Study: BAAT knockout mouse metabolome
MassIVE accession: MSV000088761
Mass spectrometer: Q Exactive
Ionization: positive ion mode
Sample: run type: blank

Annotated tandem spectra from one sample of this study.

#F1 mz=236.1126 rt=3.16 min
+++ [>33%]: 159.065 [C7H11O4+ (C2H7NO2 lost)]
++ [8-33%]: 57.034 [C3H5O+] 86.096
+ [<8%]: 51.051 57.070 58.065 60.081 104.071 117.055 [C5H9O3+] 131.950 149.961 163.977 177.054 221.945
Annotation: Composition C9H18NO6+; not identified further. (p = 1.00)

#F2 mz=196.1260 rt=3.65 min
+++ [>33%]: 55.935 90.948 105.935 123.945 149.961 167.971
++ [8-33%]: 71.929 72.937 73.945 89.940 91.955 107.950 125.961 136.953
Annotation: No annotation.

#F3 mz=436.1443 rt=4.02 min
+++ [>33%]: 134.060 [C8H8NO+] 150.055 [C8H8NO2+] 178.050 [C9H8NO3+] 196.061 [C9H10NO4+] 238.070 [C11H12NO5+] 400.121
++ [8-33%]: 122.060 [C7H8NO+] 136.039 [C7H6NO2+] 179.034 [C9H7O4+] 220.061 [C11H10NO4+] 280.082 340.102 [C15H18NO8+ (C2H8O4 lost)] 358.113 [C15H20NO9+ (C2H6O3 lost)] 418.134 [C17H24NO11+ (H2O lost)]
Annotation: C17H26NO12+; most likely C17H25NO12 as [M+H]+. No structure assigned. (p = 0.98).
Ranked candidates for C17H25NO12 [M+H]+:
- CC(=O)NC1C(O)CC(O)(C(=O)O)OC1C(OC(C)=O)C(COC(C)=O)OC(C)=O: 46%
- CC(=O)NC1C(OC(C)=O)CC(O)(C(=O)O)OC1C(OC(C)=O)C(O)COC(C)=O: 22%
- CC(=O)NC1C(OC(C)=O)CC(O)(C(=O)O)OC1C(O)C(COC(C)=O)OC(C)=O: 6%
- other: 26%

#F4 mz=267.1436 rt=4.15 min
+++ [>33%]: 99.044 [C5H7O2+]
++ [8-33%]: 55.018 [C3H3O+] 73.028 [C3H5O2+] 117.055 [C5H9O3+]
+ [<8%]: 89.060 [C4H9O2+] 95.085 98.984 133.085 161.081 [C7H13O4+] 249.133
Annotation: C11H23O7+; most likely C11H22O7 as [M+H]+. No structure assigned. (p = 0.99).
Ranked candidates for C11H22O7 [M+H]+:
- O=C(O)CCOCCOCCOCCOCCO (in silico): 4%
- O=C(CCO)OCCOCCOCCOCCO (in silico): 3%
- O=C(CCOCCO)OCCOCCOCCO (in silico): 3%
- other: 90%

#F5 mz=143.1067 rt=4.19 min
+++ [>33%]: 55.054 [C4H7+ (C4H8O2 lost)] 83.085 [C6H11+ (C2H4O2 lost)] 97.101 [C7H13+ (CH2O2 lost)] 116.972
++ [8-33%]: 69.070 [C5H9+ (C3H6O2 lost)] 71.049 [C4H7O+ (C4H8O lost)] 79.054 [C6H7+ (C2H8O2 lost)] 81.070 [C6H9+ (C2H6O2 lost)] 83.049 [C5H7O+ (C3H8O lost)] 85.065 [C5H9O+ (C3H6O lost)] 97.065 [C6H9O+ (C2H6O lost)] 98.060 118.967 125.096 [C8H13O+ (H2O lost)]
Annotation: C8H15O2+; most likely C8H14O2 as [M+H]+. No structure assigned. (p = 0.78)

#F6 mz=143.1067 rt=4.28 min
+++ [>33%]: 55.054 [C4H7+ (C4H8O2 lost)] 83.085 [C6H11+ (C2H4O2 lost)] 97.101 [C7H13+ (CH2O2 lost)] 116.972 125.096 [C8H13O+ (H2O lost)]
++ [8-33%]: 69.070 [C5H9+ (C3H6O2 lost)] 71.049 [C4H7O+ (C4H8O lost)] 81.070 [C6H9+ (C2H6O2 lost)] 83.049 [C5H7O+ (C3H8O lost)] 85.065 [C5H9O+ (C3H6O lost)] 97.065 [C6H9O+ (C2H6O lost)] 98.060 118.967 143.107 [precursor]
Annotation: C8H15O2+; most likely C8H14O2 as [M+H]+. No structure assigned. (p = 0.78)

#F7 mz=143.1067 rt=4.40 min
+++ [>33%]: 55.054 [C4H7+ (C4H8O2 lost)] 83.085 [C6H11+ (C2H4O2 lost)] 97.101 [C7H13+ (CH2O2 lost)] 116.972
++ [8-33%]: 69.070 [C5H9+ (C3H6O2 lost)] 71.049 [C4H7O+ (C4H8O lost)] 79.054 [C6H7+ (C2H8O2 lost)] 83.049 [C5H7O+ (C3H8O lost)] 85.065 [C5H9O+ (C3H6O lost)] 97.065 [C6H9O+ (C2H6O lost)] 98.060 118.967 125.096 [C8H13O+ (H2O lost)] 143.107 [precursor]
Annotation: C8H15O2+; most likely C8H14O2 as [M+H]+. No structure assigned. (p = 0.79)

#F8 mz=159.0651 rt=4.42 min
+++ [>33%]: 57.034 [C3H5O+] 159.065 [precursor]
++ [8-33%]: 61.028 [C2H5O2+ (C5H6O2 lost)] 81.070 [C6H9+ (CH2O4 lost)] 95.085 99.044 [C5H7O2+ (C2H4O2 lost)] 117.054 [C5H9O3+ (C2H2O lost)] 130.982 141.091
+ [<8%]: 57.070 [C4H9+] 71.049 [C4H7O+ (C3H4O3 lost)] 128.950 144.997 146.961
Annotation: Composition C7H11O4+; not identified further. (p = 1.00).
Ranked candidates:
- Glyceryl diacetate, CC(=O)OCC(CO)OC(C)=O as [M+H-H2O]+: 30%
- (3-acetyloxy-2-hydroxypropyl) acetate, CC(=O)OCC(O)COC(C)=O as [M+H-H2O]+: 19%
- 2-acetyloxyprop-1-enyl acetate, CC(=O)OC=C(C)OC(C)=O as [M+H]+: 5%
- other: 46%

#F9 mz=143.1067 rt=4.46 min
+++ [>33%]: 55.054 [C4H7+ (C4H8O2 lost)] 83.085 [C6H11+ (C2H4O2 lost)] 97.101 [C7H13+ (CH2O2 lost)] 116.972
++ [8-33%]: 69.070 [C5H9+ (C3H6O2 lost)] 71.049 [C4H7O+ (C4H8O lost)] 79.054 [C6H7+ (C2H8O2 lost)] 81.070 [C6H9+ (C2H6O2 lost)] 83.049 [C5H7O+ (C3H8O lost)] 85.065 [C5H9O+ (C3H6O lost)] 97.065 [C6H9O+ (C2H6O lost)] 118.967 125.096 [C8H13O+ (H2O lost)] 143.107 [precursor]
Annotation: C8H15O2+; most likely C8H14O2 as [M+H]+. No structure assigned. (p = 0.78)

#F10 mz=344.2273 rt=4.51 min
+++ [>33%]: 89.060 [C4H9O2+ from *CCOCCO] 133.086 [C6H13O3+ from *CCOCCOCCO] 327.201 [C14H31O8+ (NH3 lost)]
++ [8-33%]: 177.112 [C8H17O4+ from *CCOCCOCCOCCO]
+ [<8%]: 87.044 221.138 239.149 283.174
Annotation: Best structure, with high confidence: heptaethylene glycol, OCCOCCOCCOCCOCCOCCOCCO (C14H30O8, [M+NH4]+). Likely class: Organooxygen compounds. (p = 0.96).
Ranked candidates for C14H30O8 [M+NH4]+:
- heptaethylene glycol, OCCOCCOCCOCCOCCOCCOCCO: 96%
- other: 4%

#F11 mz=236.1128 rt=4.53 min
+++ [>33%]: 104.071 [C4H10NO2+] 159.065 [C7H11O4+ (C2H7NO2 lost)]
++ [8-33%]: 56.050 [C3H6N+] 57.034 [C3H5O+] 86.096 [C5H12N+]
+ [<8%]: 57.070 101.060 105.073 109.032 117.055 133.105 135.084 149.962 171.120
Annotation: Composition C9H18NO6+; not identified further. (p = 1.00).
Ranked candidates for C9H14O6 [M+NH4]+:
- triacetin, CC(=O)OCC(COC(C)=O)OC(C)=O: 30%
- 3,3-diacetyloxypropyl acetate, CC(=O)OCCC(OC(C)=O)OC(C)=O: 3%
- other: 67%

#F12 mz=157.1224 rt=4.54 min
+++ [>33%]: 55.054 [C4H7+] 69.070 [C5H9+ (C4H8O2 lost)] 71.049 [C4H7O+ (C5H10O lost)] 81.070 [C6H9+ (C3H8O2 lost)] 93.070 [C7H9+ (C2H8O2 lost)] 97.065 [C6H9O+ (C3H8O lost)] 97.101 [C7H13+ (C2H4O2 lost)] 121.101 [C9H13+ (2 H2O lost)] 139.112 [C9H15O+ (H2O lost)] 157.122 [precursor]
++ [8-33%]: 57.034 [C3H5O+] 57.070 [C4H9+] 79.054 [C6H7+ (C3H10O2 lost)] 95.085 [C7H11+ (C2H6O2 lost)]
Annotation: Level 4: C9H16O2 | [M+H]+.

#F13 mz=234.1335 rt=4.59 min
+++ [>33%]: 173.081 [C8H13O4+ (C2H7NO lost)] 217.107 [C10H17O5+ (NH3 lost)]
++ [8-33%]: 55.054 [C4H7+] 83.049 [C5H7O+] 101.060 [C5H9O2+] 111.044 [C6H7O2+] 129.054 [C6H9O3+] 155.070 [C8H11O3+ (C2H9NO2 lost)]
+ [<8%]: 85.065 88.021 89.060 [C4H9O2+] 127.075 199.096 [C10H15O4+ (H2O + NH3 lost)]
Annotation: Composition C10H20NO5+; not identified further. (p = 1.00)

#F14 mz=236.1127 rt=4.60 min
+++ [>33%]: 104.070 159.065 [C7H11O4+ (C2H7NO2 lost)]
++ [8-33%]: 56.050 57.034 [C3H5O+] 105.073 133.104
+ [<8%]: 57.070 59.049 86.096 107.052 117.055 [C5H9O3+] 135.083 171.119 174.085
Annotation: Composition C9H18NO6+; not identified further. (p = 1.00)

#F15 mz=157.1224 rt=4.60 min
+++ [>33%]: 55.054 [C4H7+] 69.070 [C5H9+ (C4H8O2 lost)] 71.049 [C4H7O+ (C5H10O lost)] 81.070 [C6H9+ (C3H8O2 lost)] 83.049 [C5H7O+ (C4H10O lost)] 93.070 [C7H9+ (C2H8O2 lost)] 95.085 [C7H11+ (C2H6O2 lost)] 97.065 [C6H9O+ (C3H8O lost)] 97.101 [C7H13+ (C2H4O2 lost)] 139.112 [C9H15O+ (H2O lost)] 157.122 [precursor]
++ [8-33%]: 57.070 [C4H9+] 79.054 [C6H7+ (C3H10O2 lost)] 121.101 [C9H13+ (2 H2O lost)]
Annotation: C9H17O2+; most likely C9H16O2 as [M+H]+. No structure assigned. (p = 0.95).
Ranked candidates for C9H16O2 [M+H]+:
- Delta-nonalactone, CCCCC1CCCC(=O)O1: 5%
- 5-butan-2-yl-3-methyloxolan-2-one, CCC(C)C1CC(C)C(=O)O1: 4%
- 3-methyl-6-propyloxan-2-one, CCCC1CCC(C)C(=O)O1: 4%
- 7-ethyl-3-methyloxepan-2-one, CCC1CCCC(C)C(=O)O1: 4%
- other: 83%

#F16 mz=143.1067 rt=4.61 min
+++ [>33%]: 55.054 [C4H7+ (C4H8O2 lost)] 83.085 [C6H11+ (C2H4O2 lost)] 97.101 [C7H13+ (CH2O2 lost)] 116.972
++ [8-33%]: 69.070 [C5H9+ (C3H6O2 lost)] 71.049 [C4H7O+ (C4H8O lost)] 79.054 [C6H7+ (C2H8O2 lost)] 81.070 [C6H9+ (C2H6O2 lost)] 83.049 [C5H7O+ (C3H8O lost)] 85.065 [C5H9O+ (C3H6O lost)] 97.065 [C6H9O+ (C2H6O lost)] 118.967 125.096 [C8H13O+ (H2O lost)] 143.106 [precursor]
Annotation: C8H15O2+; most likely C8H14O2 as [M+H]+. No structure assigned. (p = 0.80)

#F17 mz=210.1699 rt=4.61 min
+++ [>33%]: 59.049 [C3H7O+]
++ [8-33%]: 117.091 [C6H13O2+ (C3H11NO2 lost)] 118.967 119.975 163.965 193.144 [C9H21O4+ (NH3 lost)]
+ [<8%]: 57.034 [C3H5O+] 99.080 116.952 117.960 123.945 134.962 163.977 181.975
Annotation: C9H24NO4+; most likely C9H20O4 as [M+NH4]+. No structure assigned. (p = 0.99)

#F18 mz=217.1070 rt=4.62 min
+++ [>33%]: 55.054 [C4H7+] 83.049 [C5H7O+] 111.044 [C6H7O2+] 155.070 [C8H11O3+ (C2H6O2 lost)] 173.081 [C8H13O4+ (C2H4O lost)] 217.107 [precursor]
++ [8-33%]: 89.060 [C4H9O2+] 101.060 [C5H9O2+] 116.972 117.980 127.076 [C7H11O2+ (C3H6O3 lost)] 129.055 [C6H9O3+ (C4H8O2 lost)] 199.096 [C10H15O4+ (H2O lost)]
+ [<8%]: 161.970
Annotation: Composition C10H17O5+; not identified further. (p = 0.99)

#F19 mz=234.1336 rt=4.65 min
+++ [>33%]: 155.070 [C8H11O3+ (C2H9NO2 lost)] 173.081 [C8H13O4+ (C2H7NO lost)] 217.107 [C10H17O5+ (NH3 lost)]
++ [8-33%]: 55.054 [C4H7+] 83.049 [C5H7O+] 101.060 [C5H9O2+] 111.044 [C6H7O2+]
+ [<8%]: 88.021 89.060 [C4H9O2+] 127.075 129.054 [C6H9O3+] 199.097 [C10H15O4+ (H2O + NH3 lost)]
Annotation: Composition C10H20NO5+; not identified further. (p = 1.00)

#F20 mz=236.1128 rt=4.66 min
+++ [>33%]: 104.071 159.065 [C7H11O4+ (C2H7NO2 lost)]
++ [8-33%]: 56.050 57.034 [C3H5O+]
+ [<8%]: 59.049 [C3H7O+] 86.096 101.060 102.055 105.073 107.052 117.055 [C5H9O3+] 133.104 171.120 219.112
Annotation: Composition C9H18NO6+; not identified further. (p = 1.00)
